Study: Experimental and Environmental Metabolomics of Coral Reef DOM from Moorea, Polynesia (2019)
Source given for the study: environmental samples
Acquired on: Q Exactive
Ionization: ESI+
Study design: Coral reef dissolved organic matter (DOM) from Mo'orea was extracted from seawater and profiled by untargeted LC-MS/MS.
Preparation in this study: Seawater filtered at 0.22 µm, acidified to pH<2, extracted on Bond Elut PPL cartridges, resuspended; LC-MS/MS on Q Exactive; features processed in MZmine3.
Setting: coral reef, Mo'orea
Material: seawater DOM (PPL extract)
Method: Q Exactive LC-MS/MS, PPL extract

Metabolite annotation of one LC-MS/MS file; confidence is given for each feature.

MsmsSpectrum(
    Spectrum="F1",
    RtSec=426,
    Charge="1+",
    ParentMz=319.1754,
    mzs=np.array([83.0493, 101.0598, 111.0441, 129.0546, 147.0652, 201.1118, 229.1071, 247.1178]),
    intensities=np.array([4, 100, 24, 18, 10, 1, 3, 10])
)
C15H27O7+; most likely C15H26O7 as [M+H]+. No structure assigned. (p = 0.92).
Peaks:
- 247.1178 C11H19O6+ loss of C4H8O
- 147.0652 C6H11O4+
- 111.0441 C6H7O2+
- 101.0598 C5H9O2+
Chance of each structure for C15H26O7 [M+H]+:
- 5-[6-(4-hydroxybutoxy)-6-oxohexanoyl]oxypentanoic acid, O=C(O)CCCCOC(=O)CCCCC(=O)OCCCCO: 14%
- none of these: 86%

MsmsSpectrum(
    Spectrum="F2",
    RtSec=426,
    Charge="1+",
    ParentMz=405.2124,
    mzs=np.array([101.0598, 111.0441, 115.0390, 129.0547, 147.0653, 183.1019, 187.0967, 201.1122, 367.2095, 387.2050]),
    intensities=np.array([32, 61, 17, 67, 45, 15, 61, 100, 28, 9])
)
C19H33O9+; most likely C19H32O9 as [M+H]+. No structure assigned. Likely class: Hydroxy acids and derivatives. (p = 0.91).
Peaks:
- 201.1122 C10H17O4+
- 187.0967 C9H15O4+
- 183.1019 C10H15O3+
- 147.0653 C6H11O4+
- 115.0390 C5H7O3+
- 111.0441 C6H7O2+
- 101.0598 C5H9O2+

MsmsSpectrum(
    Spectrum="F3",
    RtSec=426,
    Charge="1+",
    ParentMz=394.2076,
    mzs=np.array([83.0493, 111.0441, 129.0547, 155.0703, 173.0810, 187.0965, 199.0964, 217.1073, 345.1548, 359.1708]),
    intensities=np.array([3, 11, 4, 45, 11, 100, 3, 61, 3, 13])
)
C17H32NO9+; most likely C17H28O9 as [M+NH4]+. No structure assigned. Likely class: Carboxylic acids and derivatives. (p = 1.00).
Peaks:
- 359.1708 C17H27O8+ loss of H2O + NH3
- 217.1073 C10H17O5+
- 187.0965 C9H15O4+
- 173.0810 C8H13O4+
- 155.0703 C8H11O3+
- 111.0441 C6H7O2+
Chance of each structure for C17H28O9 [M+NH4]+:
- COC(=O)CCCCC(=O)OCCOCCOC(=O)CCCCC(=O)O (in silico): 14%
- none of these: 86%
